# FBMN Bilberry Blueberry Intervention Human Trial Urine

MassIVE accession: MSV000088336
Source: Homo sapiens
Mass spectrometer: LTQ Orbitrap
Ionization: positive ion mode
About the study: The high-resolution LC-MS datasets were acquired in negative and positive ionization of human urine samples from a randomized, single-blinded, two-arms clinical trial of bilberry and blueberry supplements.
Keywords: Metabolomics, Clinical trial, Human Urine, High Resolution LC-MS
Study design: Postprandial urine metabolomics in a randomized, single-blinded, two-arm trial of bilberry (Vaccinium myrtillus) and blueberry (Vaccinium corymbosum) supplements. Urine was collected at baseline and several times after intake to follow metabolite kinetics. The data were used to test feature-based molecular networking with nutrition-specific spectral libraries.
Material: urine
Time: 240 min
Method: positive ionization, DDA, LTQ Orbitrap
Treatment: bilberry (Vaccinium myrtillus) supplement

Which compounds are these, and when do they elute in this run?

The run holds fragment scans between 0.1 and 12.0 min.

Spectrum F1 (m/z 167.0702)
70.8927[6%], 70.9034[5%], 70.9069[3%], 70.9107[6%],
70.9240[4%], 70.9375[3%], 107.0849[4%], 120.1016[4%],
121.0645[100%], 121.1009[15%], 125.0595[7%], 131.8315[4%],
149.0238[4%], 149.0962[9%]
Ion C9H11O3+, likely [M+H]+ of C9H10O3; structure open. Confidence 1.00. RT = 6.80 min.
Peaks: m/z 125.0595 C7H9O2+ loss of C2H2O | m/z 121.0645 C8H9O+ loss of CH2O2

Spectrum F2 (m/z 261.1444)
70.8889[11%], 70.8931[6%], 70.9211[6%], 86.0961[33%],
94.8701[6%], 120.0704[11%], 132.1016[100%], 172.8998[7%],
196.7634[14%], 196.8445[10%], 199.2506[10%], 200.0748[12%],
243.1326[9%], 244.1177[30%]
Ion C11H21N2O5+, likely [M+H]+ of C11H20N2O5; structure open. Likely class: Carboxylic acids and derivatives. Confidence 0.96. RT = 3.82 min.
Peaks: m/z 244.1177 C11H18NO5+ loss of NH3 | m/z 243.1326 C11H19N2O4+ loss of H2O | m/z 132.1016 C6H14NO2+ | m/z 86.0961 C5H12N+
Ranked candidates for C11H20N2O5 [M+H]+: gamma-Glutamylleucine, CC(C)CC(NC(=O)CCC(N)C(=O)O)C(=O)O, p=38% | gamma-Glu-Ile, CCC(C)C(NC(=O)CCC(N)C(=O)O)C(=O)O, p=7% | other, p=55%

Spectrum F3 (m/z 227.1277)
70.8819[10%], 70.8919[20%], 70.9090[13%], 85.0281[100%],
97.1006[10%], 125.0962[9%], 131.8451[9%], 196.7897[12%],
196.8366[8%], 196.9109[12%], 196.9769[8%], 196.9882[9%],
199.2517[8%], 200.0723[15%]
Composition C12H19O4+; not identified further. Confidence 0.93. RT = 6.53 min.
Peaks: m/z 125.0962 C8H13O+ | m/z 97.1006 C7H13+ | m/z 85.0281 C4H5O2+

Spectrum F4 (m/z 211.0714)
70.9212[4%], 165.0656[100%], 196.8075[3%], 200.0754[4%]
Ion C9H11N2O4+, likely [M+H]+ of C9H10N2O4; structure open. Confidence 0.93. RT = 1.99 min.
Peaks: m/z 165.0656 C8H9N2O2+ loss of CH2O2

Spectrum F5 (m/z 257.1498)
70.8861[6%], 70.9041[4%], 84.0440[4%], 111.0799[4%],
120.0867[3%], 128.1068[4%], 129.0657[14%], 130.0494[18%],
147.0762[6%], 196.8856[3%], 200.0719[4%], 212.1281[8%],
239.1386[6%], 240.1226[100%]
Ion C12H21N2O4+, likely [M+H]+ of C12H20N2O4; structure open. Likely class: Carboxylic acids and derivatives. Confidence 0.91. RT = 5.70 min.
Peaks: m/z 240.1226 C12H18NO4+ loss of NH3 | m/z 239.1386 C12H19N2O3+ loss of H2O | m/z 212.1281 C11H18NO3+ loss of CH3NO | m/z 147.0762 C5H11N2O3+ | m/z 130.0494 C5H8NO3+ | m/z 129.0657 C5H9N2O2+ | m/z 128.1068 C7H14NO+

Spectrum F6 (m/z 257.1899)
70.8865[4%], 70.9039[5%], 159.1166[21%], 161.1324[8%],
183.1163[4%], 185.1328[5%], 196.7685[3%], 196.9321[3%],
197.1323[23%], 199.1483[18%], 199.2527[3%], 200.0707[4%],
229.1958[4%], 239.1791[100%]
Composition C18H25O+; not identified further. Confidence 1.00. RT = 6.88 min.
Peaks: m/z 239.1791 C18H23+ loss of H2O | m/z 199.1483 C15H19+ loss of C3H6O | m/z 197.1323 C15H17+ loss of C3H8O | m/z 185.1328 C14H17+ loss of C4H8O | m/z 183.1163 C14H15+ loss of C4H10O | m/z 161.1324 C12H17+ loss of C6H8O | m/z 159.1166 C12H15+ loss of C6H10O
Ranked candidates for C18H24O [M+H]+: CC12CC=C3C4=C(CCCC4)CCC3C1CCC2=O, p=21% | CC12CCC3C(C=C4C=CCCC43C)C1CCC2=O, p=5% | Cc1ccc2c(c1)C1(C)CCCC(C)(C=O)C1CC2, p=3% | other, p=71%

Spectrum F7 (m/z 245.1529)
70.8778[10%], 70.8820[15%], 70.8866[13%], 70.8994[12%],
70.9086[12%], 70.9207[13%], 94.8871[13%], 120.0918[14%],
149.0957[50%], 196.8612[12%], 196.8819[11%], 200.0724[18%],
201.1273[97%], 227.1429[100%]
Composition C16H21O2+; not identified further. Confidence 0.94. RT = 7.42 min.
Peaks: m/z 227.1429 C16H19O+ loss of H2O | m/z 201.1273 C14H17O+ loss of C2H4O | m/z 149.0957 C10H13O+ loss of C6H8O

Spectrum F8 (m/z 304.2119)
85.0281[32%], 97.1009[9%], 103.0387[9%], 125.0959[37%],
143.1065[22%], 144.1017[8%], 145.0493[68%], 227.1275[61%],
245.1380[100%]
Composition C15H30NO5+; not identified further. Confidence 0.98. RT = 5.77 min.
Peaks: m/z 245.1380 C12H21O5+ loss of C3H9N | m/z 227.1275 C12H19O4+ loss of C3H11NO | m/z 145.0493 C6H9O4+ | m/z 144.1017 C7H14NO2+ | m/z 143.1065 C8H15O2+ | m/z 125.0959 C8H13O+ | m/z 103.0387 C4H7O3+ | m/z 97.1009 C7H13+ | m/z 85.0281 C4H5O2+
